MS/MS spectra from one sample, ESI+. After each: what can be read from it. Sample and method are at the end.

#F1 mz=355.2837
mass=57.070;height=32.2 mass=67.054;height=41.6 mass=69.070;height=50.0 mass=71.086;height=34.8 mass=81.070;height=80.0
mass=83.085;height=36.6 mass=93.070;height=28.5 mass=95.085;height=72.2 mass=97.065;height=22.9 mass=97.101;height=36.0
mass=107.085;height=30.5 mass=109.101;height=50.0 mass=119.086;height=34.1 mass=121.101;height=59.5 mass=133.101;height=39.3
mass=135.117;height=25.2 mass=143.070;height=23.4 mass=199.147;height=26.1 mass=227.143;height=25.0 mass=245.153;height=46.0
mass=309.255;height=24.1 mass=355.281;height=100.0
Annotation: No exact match. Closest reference: MG 18:1 ([M+H]+ 357.2999), shifted by -2.0157 (-H2). 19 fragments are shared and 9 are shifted. Formula C21H38O4, [M+H]+. The link is tentative. It comes off at 6.7 min.
Assigned peaks: m/z 57.070 C4H9+; m/z 67.054 C5H7+; m/z 69.070 C5H9+; m/z 71.086 C5H11+; m/z 81.070 C6H9+; m/z 83.085 C6H11+; m/z 93.070 C7H9+; m/z 95.085 C7H11+; m/z 97.065 C6H9O+; m/z 97.101 C7H13+; m/z 107.085 C8H11+; m/z 109.101 C8H13+; m/z 119.086 C9H11+; m/z 133.101 C10H13+; m/z 135.117 C10H15+; m/z 355.281 precursor

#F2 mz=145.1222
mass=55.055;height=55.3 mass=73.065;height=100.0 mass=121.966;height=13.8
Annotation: Ion formula C8H17O2+; adduct and structure open. (p = 0.94). It comes off at 6.8 min.
Assigned peaks: m/z 55.055 C4H7+ loss of C4H10O2; m/z 73.065 C4H9O+ loss of C4H8O

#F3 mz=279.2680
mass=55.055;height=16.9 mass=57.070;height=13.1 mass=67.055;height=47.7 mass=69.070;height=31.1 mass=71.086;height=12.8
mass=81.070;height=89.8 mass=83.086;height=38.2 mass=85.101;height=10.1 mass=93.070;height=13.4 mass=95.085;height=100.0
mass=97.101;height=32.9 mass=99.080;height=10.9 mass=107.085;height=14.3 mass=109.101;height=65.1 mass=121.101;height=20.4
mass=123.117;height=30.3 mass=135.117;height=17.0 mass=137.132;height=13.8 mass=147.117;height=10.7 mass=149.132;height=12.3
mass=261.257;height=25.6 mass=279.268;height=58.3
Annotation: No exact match. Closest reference: FA 20:2;O ([M+H-H2O]+ 307.2632), shifted by -27.9949 (-CO). 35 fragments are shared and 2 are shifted. Ion formula C19H35O+. It comes off at 6.8 min.
Assigned peaks: m/z 55.055 C4H7+; m/z 57.070 C4H9+; m/z 67.055 C5H7+; m/z 69.070 C5H9+; m/z 71.086 C5H11+; m/z 81.070 C6H9+; m/z 83.086 C6H11+; m/z 85.101 C6H13+; m/z 93.070 C7H9+; m/z 95.085 C7H11+; m/z 97.101 C7H13+; m/z 99.080 C6H11O+; m/z 107.085 C8H11+; m/z 109.101 C8H13+; m/z 123.117 C9H15+; m/z 135.117 C10H15+; m/z 137.132 C10H17+; m/z 147.117 C11H15+; m/z 149.132 C11H17+; m/z 261.257 C19H33+ loss of H2O; m/z 279.268 precursor

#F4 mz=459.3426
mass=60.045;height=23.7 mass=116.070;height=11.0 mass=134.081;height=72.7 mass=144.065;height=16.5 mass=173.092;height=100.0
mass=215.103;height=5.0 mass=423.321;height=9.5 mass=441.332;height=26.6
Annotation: C24H47N2O6+ fits the precursor and fragments; [M+H]+ of C24H46N2O6. Structure not assigned. It comes off at 6.9 min.
Assigned peaks: m/z 60.045 C2H6NO+; m/z 116.070 C5H10NO2+; m/z 134.081 C5H12NO3+; m/z 144.065 C6H10NO3+; m/z 173.092 C7H13N2O3+; m/z 215.103 C9H15N2O4+; m/z 423.321 C24H43N2O4+ loss of 2 H2O; m/z 441.332 C24H45N2O5+ loss of H2O

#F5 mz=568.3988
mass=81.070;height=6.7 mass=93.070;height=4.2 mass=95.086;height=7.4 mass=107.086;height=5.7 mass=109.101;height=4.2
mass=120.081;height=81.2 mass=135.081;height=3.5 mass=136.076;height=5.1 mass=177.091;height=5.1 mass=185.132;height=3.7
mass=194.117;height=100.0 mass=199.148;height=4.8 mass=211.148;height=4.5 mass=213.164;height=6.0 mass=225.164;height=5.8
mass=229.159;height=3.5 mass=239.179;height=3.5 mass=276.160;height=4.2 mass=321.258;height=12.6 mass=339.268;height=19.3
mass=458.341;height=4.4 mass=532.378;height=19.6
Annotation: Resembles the [M+H]+ spectrum of Phenylalanine conjugated chenodeoxycholic acid (CC(CCC(=O)NC(Cc1ccccc1)C(=O)O)C1CCC2C3C(O)CC4CC(O)CCC4(C)C3CCC12C, m/z 540.3684); the precursor differs by +C2H4. 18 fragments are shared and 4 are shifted. Ion C35H54NO5+, neutral C35H53NO5. The scaffold is a hypothesis. It comes off at 6.9 min.
Assigned peaks: m/z 81.070 C6H9+; m/z 93.070 C7H9+; m/z 95.086 C7H11+; m/z 107.086 C8H11+; m/z 109.101 C8H13+; m/z 120.081 C8H10N+; m/z 136.076 C8H10NO+; m/z 185.132 C14H17+; m/z 194.117 C11H16NO2+; m/z 199.148 C15H19+; m/z 211.148 C16H19+; m/z 213.164 C16H21+; m/z 225.164 C17H21+; m/z 229.159 C16H21O+; m/z 239.179 C18H23+; m/z 276.160 C16H22NO3+; m/z 321.258 C24H33+; m/z 339.268 C24H35O+; m/z 532.378 C35H50NO3+ loss of 2 H2O

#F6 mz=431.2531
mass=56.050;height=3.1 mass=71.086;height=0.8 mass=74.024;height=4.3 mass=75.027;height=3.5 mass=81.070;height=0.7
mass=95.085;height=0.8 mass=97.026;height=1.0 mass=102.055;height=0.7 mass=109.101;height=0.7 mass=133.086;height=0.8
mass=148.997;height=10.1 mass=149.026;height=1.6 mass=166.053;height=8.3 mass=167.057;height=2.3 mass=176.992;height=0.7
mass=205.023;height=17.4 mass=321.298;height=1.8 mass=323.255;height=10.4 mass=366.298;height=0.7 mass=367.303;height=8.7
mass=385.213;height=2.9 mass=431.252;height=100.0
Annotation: C20H41NaO6P+; most likely C20H41O6P as [M+Na]+. No structure assigned. (p = 0.97). It comes off at 6.9 min.
Assigned peaks: m/z 71.086 C5H11+; m/z 81.070 C6H9+; m/z 95.085 C7H11+; m/z 97.026 C3H6NaO2+; m/z 133.086 C6H13O3+; m/z 148.997 C2H7NaO4P+; m/z 176.992 C3H7NaO5P+; m/z 205.023 C5H11NaO5P+; m/z 323.255 C18H36NaO3+; m/z 431.252 precursor

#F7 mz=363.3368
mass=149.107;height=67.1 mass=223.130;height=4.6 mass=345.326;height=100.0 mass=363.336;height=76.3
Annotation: C23H43N2O+; most likely C23H42N2O as [M+H]+. No structure assigned. (p = 0.95). It comes off at 7.1 min.
Assigned peaks: m/z 149.107 C9H13N2+; m/z 345.326 C23H41N2+ loss of H2O; m/z 363.336 precursor

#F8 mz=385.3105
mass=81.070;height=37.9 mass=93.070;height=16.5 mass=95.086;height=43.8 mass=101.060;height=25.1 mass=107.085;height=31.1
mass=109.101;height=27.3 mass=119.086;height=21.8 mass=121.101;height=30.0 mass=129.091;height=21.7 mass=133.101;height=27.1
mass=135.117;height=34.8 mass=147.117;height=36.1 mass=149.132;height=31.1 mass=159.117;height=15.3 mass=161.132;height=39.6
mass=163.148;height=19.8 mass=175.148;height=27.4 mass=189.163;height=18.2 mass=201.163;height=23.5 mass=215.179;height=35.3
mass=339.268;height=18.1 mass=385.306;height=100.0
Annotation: Unknown. It comes off at 7.1 min.

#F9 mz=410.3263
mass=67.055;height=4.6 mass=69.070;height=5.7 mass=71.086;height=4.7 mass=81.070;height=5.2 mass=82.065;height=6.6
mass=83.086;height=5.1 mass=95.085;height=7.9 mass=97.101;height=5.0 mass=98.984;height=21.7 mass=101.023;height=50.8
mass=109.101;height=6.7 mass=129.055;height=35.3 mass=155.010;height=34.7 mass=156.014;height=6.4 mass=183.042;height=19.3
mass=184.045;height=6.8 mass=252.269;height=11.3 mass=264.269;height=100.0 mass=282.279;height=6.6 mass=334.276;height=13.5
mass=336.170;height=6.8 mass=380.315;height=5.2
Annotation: Ion formula C24H44NO4+; adduct and structure open. (p = 0.95). It comes off at 7.4 min.
Assigned peaks: m/z 67.055 C5H7+; m/z 69.070 C5H9+; m/z 71.086 C5H11+; m/z 81.070 C6H9+; m/z 82.065 C5H8N+; m/z 83.086 C6H11+; m/z 95.085 C7H11+; m/z 97.101 C7H13+; m/z 101.023 C4H5O3+; m/z 109.101 C8H13+; m/z 129.055 C6H9O3+; m/z 252.269 C17H34N+; m/z 264.269 C18H34N+; m/z 282.279 C18H36NO+; m/z 380.315 C23H42NO3+ loss of CH2O

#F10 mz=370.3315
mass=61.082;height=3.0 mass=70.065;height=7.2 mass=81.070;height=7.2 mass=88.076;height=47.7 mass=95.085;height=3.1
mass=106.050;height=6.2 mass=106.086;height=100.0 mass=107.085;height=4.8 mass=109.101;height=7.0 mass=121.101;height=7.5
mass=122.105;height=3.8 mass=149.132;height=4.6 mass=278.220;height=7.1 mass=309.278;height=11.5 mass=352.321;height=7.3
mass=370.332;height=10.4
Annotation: Level 3: C22H43NO3 | [M+H]+ | FA 18:1 amide of diethanolamine or isomer. The chain is known only by its carbons and double bonds. Belongs to N-acyl amide. It comes off at 7.4 min.
Assigned peaks: m/z 70.065 C4H8N+; m/z 88.076 C4H10NO+; m/z 106.086 C4H12NO2+; m/z 107.085 C8H11+; m/z 309.278 C20H37O2+ loss of C2H7NO; m/z 352.321 C22H42NO2+ loss of H2O; m/z 370.332 precursor

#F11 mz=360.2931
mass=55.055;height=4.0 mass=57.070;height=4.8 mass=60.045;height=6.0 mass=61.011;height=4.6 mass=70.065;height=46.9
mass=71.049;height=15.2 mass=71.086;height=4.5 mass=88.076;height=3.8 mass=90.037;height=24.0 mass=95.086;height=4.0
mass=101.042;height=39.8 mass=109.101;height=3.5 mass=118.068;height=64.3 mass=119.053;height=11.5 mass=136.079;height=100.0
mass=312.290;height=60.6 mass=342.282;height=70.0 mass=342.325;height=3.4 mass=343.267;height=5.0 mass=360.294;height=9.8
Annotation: C20H42NO2S+; most likely C20H41NO2S as [M+H]+. No structure assigned. (p = 0.99). It comes off at 7.4 min.
Assigned peaks: m/z 57.070 C4H9+; m/z 60.045 C2H6NO+; m/z 61.011 C2H5S+; m/z 70.065 C4H8N+; m/z 71.049 C4H7O+; m/z 71.086 C5H11+; m/z 90.037 C3H8NS+; m/z 95.086 C7H11+; m/z 101.042 C5H9S+; m/z 118.068 C5H12NS+; m/z 119.053 C5H11OS+; m/z 136.079 C5H14NOS+; m/z 312.290 C19H38NO2+ loss of CH4S; m/z 342.282 C20H40NOS+ loss of H2O; m/z 343.267 C20H39O2S+ loss of NH3; m/z 360.294 precursor

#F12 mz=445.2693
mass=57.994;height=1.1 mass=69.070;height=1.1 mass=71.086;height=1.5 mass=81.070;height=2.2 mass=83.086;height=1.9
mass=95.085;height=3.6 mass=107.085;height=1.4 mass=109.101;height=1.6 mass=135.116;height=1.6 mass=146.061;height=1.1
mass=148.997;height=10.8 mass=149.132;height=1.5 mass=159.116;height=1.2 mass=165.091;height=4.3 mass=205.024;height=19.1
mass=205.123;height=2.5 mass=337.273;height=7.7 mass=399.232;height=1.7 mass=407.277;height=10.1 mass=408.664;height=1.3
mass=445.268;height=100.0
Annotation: C21H43NaO6P+; most likely C21H43O6P as [M+Na]+. No structure assigned. (p = 0.95). It comes off at 7.5 min.
Possible structures for C21H43O6P [M+Na]+ (probability): CCCCCCCCCCCCCCCC1OCC(COP(=O)(O)OCC)O1 (in silico) 0.11; CCCCCCCCCCCCCCCC1OCC(COP(=O)(OC)OC)O1 0.09; CCCCCCCCCCCCCCC=COCC(O)COP(=O)(O)OCC (in silico) 0.04; not listed 0.76
Assigned peaks: m/z 69.070 C5H9+; m/z 71.086 C5H11+; m/z 81.070 C6H9+; m/z 83.086 C6H11+; m/z 95.085 C7H11+; m/z 107.085 C8H11+; m/z 109.101 C8H13+; m/z 135.116 C10H15+; m/z 148.997 C2H7NaO4P+; m/z 149.132 C11H17+; m/z 159.116 C12H15+; m/z 165.091 C10H13O2+; m/z 205.024 C5H11NaO5P+; m/z 205.123 C13H17O2+; m/z 337.273 C21H37O3+; m/z 445.268 precursor

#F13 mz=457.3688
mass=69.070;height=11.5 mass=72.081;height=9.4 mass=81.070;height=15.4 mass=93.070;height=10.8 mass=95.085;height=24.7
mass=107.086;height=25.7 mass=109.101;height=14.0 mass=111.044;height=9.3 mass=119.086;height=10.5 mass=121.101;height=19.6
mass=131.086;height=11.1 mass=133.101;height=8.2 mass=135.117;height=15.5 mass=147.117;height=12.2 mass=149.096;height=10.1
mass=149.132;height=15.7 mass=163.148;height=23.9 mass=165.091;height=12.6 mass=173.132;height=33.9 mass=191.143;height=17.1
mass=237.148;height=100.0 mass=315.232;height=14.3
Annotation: Not annotated. It comes off at 7.5 min.

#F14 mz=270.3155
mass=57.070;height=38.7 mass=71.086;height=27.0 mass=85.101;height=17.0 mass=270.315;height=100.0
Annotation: Ion formula C18H40N+; adduct and structure open. Likely class: Organonitrogen compounds. (p = 1.00). It comes off at 7.5 min.
Assigned peaks: m/z 57.070 C4H9+; m/z 71.086 C5H11+; m/z 85.101 C6H13+; m/z 270.315 precursor

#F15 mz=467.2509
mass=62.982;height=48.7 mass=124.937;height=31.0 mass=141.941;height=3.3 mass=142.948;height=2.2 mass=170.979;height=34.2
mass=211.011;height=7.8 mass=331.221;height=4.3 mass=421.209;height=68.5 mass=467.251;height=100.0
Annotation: Unknown. It comes off at 7.6 min.

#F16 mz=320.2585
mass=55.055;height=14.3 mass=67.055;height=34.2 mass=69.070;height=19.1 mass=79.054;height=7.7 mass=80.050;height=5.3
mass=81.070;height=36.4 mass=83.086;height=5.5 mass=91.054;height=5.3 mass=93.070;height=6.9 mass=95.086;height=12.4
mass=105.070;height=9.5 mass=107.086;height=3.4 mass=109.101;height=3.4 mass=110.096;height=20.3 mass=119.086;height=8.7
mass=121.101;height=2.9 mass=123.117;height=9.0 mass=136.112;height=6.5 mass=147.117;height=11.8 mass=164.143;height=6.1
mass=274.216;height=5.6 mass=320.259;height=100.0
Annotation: Ion formula C20H34NO2+; adduct and structure open. (p = 0.99). It comes off at 7.6 min.
Assigned peaks: m/z 55.055 C4H7+; m/z 67.055 C5H7+; m/z 69.070 C5H9+; m/z 79.054 C6H7+; m/z 80.050 C5H6N+; m/z 81.070 C6H9+; m/z 83.086 C6H11+; m/z 91.054 C7H7+; m/z 93.070 C7H9+; m/z 95.086 C7H11+; m/z 105.070 C8H9+; m/z 107.086 C8H11+; m/z 109.101 C8H13+; m/z 110.096 C7H12N+; m/z 119.086 C9H11+; m/z 123.117 C9H15+; m/z 136.112 C9H14N+; m/z 147.117 C11H15+; m/z 164.143 C11H18N+; m/z 274.216 C18H28NO+ loss of C2H6O; m/z 320.259 precursor

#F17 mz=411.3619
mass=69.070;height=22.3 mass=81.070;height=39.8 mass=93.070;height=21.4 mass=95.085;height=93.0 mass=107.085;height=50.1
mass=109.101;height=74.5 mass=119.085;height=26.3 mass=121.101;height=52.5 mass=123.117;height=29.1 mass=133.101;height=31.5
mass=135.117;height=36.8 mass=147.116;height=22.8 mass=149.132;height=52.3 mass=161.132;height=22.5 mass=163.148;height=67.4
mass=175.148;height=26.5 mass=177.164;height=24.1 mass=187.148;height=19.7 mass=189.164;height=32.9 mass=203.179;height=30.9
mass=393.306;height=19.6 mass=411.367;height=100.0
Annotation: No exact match. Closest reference: 24(S)-hydroxycholesterol, CC(C)C(O)CCC(C)C1CCC2C3CC=C4CC(O)CCC4(C)C3CCC12C ([M+H-H2O]+ 385.3465), shifted by +26.0157 (+C2H2). 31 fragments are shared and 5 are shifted. Ion formula C29H47O+. Probably C2H2 more (two carbons and a double bond); the site is not known. The formula is firmer than the structure. It comes off at 7.7 min.
Assigned peaks: m/z 69.070 C5H9+; m/z 81.070 C6H9+; m/z 93.070 C7H9+; m/z 95.085 C7H11+; m/z 107.085 C8H11+; m/z 109.101 C8H13+; m/z 119.085 C9H11+; m/z 123.117 C9H15+; m/z 133.101 C10H13+; m/z 135.117 C10H15+; m/z 147.116 C11H15+; m/z 149.132 C11H17+; m/z 161.132 C12H17+; m/z 163.148 C12H19+; m/z 175.148 C13H19+; m/z 177.164 C13H21+; m/z 187.148 C14H19+; m/z 189.164 C14H21+; m/z 203.179 C15H23+

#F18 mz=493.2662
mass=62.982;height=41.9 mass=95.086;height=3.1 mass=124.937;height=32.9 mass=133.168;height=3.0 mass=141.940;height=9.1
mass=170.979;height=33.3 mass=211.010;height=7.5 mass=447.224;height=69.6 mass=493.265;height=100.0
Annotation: Not annotated. It comes off at 7.7 min.

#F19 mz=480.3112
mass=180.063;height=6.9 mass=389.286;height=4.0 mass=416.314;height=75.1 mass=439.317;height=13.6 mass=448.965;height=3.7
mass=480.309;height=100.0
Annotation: No annotation. It comes off at 7.8 min.

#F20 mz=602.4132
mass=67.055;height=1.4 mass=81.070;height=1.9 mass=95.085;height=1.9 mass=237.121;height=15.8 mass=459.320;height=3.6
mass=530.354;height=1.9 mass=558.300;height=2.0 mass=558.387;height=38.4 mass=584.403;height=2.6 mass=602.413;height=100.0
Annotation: No annotation. It comes off at 7.9 min.

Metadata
Source given for the study: environmental samples
Mass spectrometer: Q Exactive
Study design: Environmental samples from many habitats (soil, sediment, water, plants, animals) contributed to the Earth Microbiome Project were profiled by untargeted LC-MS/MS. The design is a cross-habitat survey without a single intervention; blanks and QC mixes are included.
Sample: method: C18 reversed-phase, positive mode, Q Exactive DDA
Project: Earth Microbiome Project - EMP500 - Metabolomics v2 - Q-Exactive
